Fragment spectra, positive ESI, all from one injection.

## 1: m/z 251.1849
  89.0598|100 "C4H9O2+"
  133.0859|27 "C6H13O3+"
  101.0961|12 "C6H13O+"
  145.1224|11 "C8H17O2+"
  251.1850|9 "precursor"
  195.1227|8 "C8H19O5+ loss of C4H8"
  90.0631|7
  107.0703|5 "C4H11O3+"
  177.1126|4 "C8H17O4+ loss of C4H10O"
  83.0856|4 "C6H11+"
ID: C12H26O5, [M+H]+: Tetraethyleneglycol monobutyl ether or an isomer (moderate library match). CCCCOCCOCCOCCOCCO. RT 5.7 min.

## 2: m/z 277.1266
  157.0496|100 "C7H9O4+"
  133.0495|19 "C5H9O4+"
  158.0529|10
  129.0182|10 "C5H5O4+"
  105.0183|7 "C3H5O4+"
  203.0912|4 "C9H15O5+ loss of C3H6O2"
ID: Triethyl citrate, C12H20O7, [M+H]+, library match (level 2). SMILES C(C)OC(=O)CC(O)(CC(=O)OCC)C(=O)OCC. Compound class: Organic acids and derivatives > Carboxylic acids and derivatives. RT 6.7 min.

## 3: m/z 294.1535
  157.0497|100 "C7H9O4+"
  203.0913|17 "C9H15O5+ loss of C3H9NO2"
  158.0530|11
  133.0495|10 "C5H9O4+"
  129.0182|6 "C5H5O4+"
  105.0183|4 "C3H5O4+"
ID: Level 2: Triethyl citrate | C12H20O7 | [M+NH4]+ | CCOC(=O)CC(O)(CC(=O)OCC)C(=O)OCC. RT 6.8 min.

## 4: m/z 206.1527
  105.0699|100 "C8H9+"
  122.0964|76 "C8H12N+ loss of C5H8O"
  206.1542|36 "precursor"
  106.0733|10
  165.1137|8
  123.0998|8
  85.0648|7 "C5H9O+"
  147.0803|6
  147.1166|6
  189.1271|5
  119.0856|5
  161.1328|4
ID: Tentative: N-(2-phenylethyl)pentanamide (C13H19NO, [M+H]+), CCCCC(=O)NCCc1ccccc1, or a close isomer. RT 7.8 min.

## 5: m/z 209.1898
  209.1900|100 "precursor"
  153.1274|71 "C10H17O+ loss of C4H8"
  95.0856|38 "C7H11+"
  125.0961|36 "C8H13O+ (*C#CC(C)(O)CC(C)C)"
  135.1167|34 "C10H15+ loss of C4H10O"
  107.0855|20 "C8H11+"
  83.0857|18 "C6H11+"
  109.1012|18 "C8H13+"
  85.1013|15 "C6H13+"
  121.1012|12 "C9H13+ loss of C5H12O"
  167.1430|11 "C11H19O+ loss of C3H6"
  111.0805|10 "C7H11O+ loss of C7H14"
  154.1309|10
  191.1795|8 "C14H23+ loss of H2O"
  81.0701|8 "C6H9+"
  93.0700|7 "C7H9+"
  149.1326|7 "C11H17+ loss of C3H8O"
  97.0648|6 "C6H9O+"
  136.1203|5
  85.0650|5 "C5H9O+"
  123.1168|5 "C9H15+ loss of C5H10O"
  168.0770|5
  151.1480|5 "C11H19+ loss of C3H6O"
  97.1013|5 "C7H13+"
  84.9598|4
  150.0660|4
  139.1120|4 "C9H15O+ loss of C5H10"
  126.0995|4
  83.0494|4 "C5H7O+"
  111.1169|3 "C8H15+ loss of C6H10O"
  96.0888|3
ID: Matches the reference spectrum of 2,4,7,9-Tetramethyl-5-decyne-4,7-diol. Formula C14H26O2, ion [M+H-H2O]+, structure CC(C)CC(C)(O)C#CC(C)(O)CC(C)C. RT 9.4 min.

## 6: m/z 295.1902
  221.1173|100 "C13H17O3+ loss of C4H10O"
  85.0285|91 "C4H5O2+"
  101.0233|45 "C4H5O3+"
  175.1118|34 "C12H15O+"
  193.1222|31 "C12H17O2+"
  139.1117|26 "C9H15O+"
  222.1207|20
  295.1895|19 "precursor"
  239.1278|19 "C13H19O4+ loss of C4H8"
  203.1066|14
  133.1011|13
  161.0961|13
  165.0546|13 "C9H9O3+"
  83.0857|12
  121.1011|10 "C9H13+"
  179.1067|10 "C11H15O2+"
  137.0597|8
  163.0753|8
  176.1152|6
  119.0855|6
  194.1258|6
  195.1743|6
  105.0335|5
  137.0960|5
  240.1310|4
  249.1853|4
  86.0318|4
ID: C17H26O4, [M+H]+: 6-Gingerol or an isomer (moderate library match). CCCCCC(O)CC(=O)CCc1ccc(O)c(OC)c1. RT 9.6 min.

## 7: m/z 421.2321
  421.2326|100 "precursor"
  146.9818|39 "C2H5NaO4P+"
  321.1433|32 "C12H27NaO6P+"
  221.0549|12 "C6H15NaO5P+"
  203.0442|7 "C6H13NaO4P+"
  322.1470|6
  141.0886|2 "C6H14NaO2+"
ID: Tri(butoxyethyl)phosphate, C18H39O7P, [M+Na]+, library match (level 2). SMILES CCCCOCCOP(=O)(OCCOCCCC)OCCOCCCC. RT 10.4 min.

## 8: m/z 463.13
  299.0612|100
  223.0638|60
  225.0430|55
  300.0616|29
  167.0555|21
  91.0574|16 "C4H11S+"
  285.0092|16
  355.0700|14
  224.0645|13
  226.0434|11
  227.0224|10
  283.0299|9
  281.0504|8
  149.0449|7
  356.0707|7
  286.0092|5
  297.0817|5
  359.0288|4 "C17H9F2N2O3S+"
ID: Level 2: C23H25F3N2O5S | [M+H-2H2O]+ | CC1CN(c2ccc(OC(F)(F)F)cc2)CC(C)N1S(=O)(=O)c1cccc2c1CC(C(=O)O)C2. RT 10.9 min.

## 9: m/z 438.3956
  118.0863|100 "C5H12NO2+"
  438.4012|34
  371.1628|27
  380.3525|17 "C24H46NO2+ loss of C3H6O"
  83.0858|12 "C6H11+"
  95.0857|11 "C7H11+"
  81.0701|10 "C6H9+"
  97.1013|10 "C7H13+"
  321.3156|9 "C22H41O+"
  101.0596|8 "C5H9O2+"
  109.1012|7 "C8H13+"
  119.0897|6
  381.3559|5
  135.1168|5 "C10H15+"
  121.1011|5 "C9H13+"
  123.1169|4 "C9H15+"
  111.1171|4 "C8H15+"
ID: [M+H]+ of FA 22:1 amide of valine, C27H51NO3; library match, given at the level the spectrum supports. RT 12.6 min.

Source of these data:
Source given for the study: environmental samples
Mass spectrometer: Q Exactive
Preparation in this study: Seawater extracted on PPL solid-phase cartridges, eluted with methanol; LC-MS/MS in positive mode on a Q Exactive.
Extract: PPL solid-phase extraction
Method: positive mode
Material: seawater dissolved organic matter
Dataset: Marine DOM Hawaii K-Bay Survey
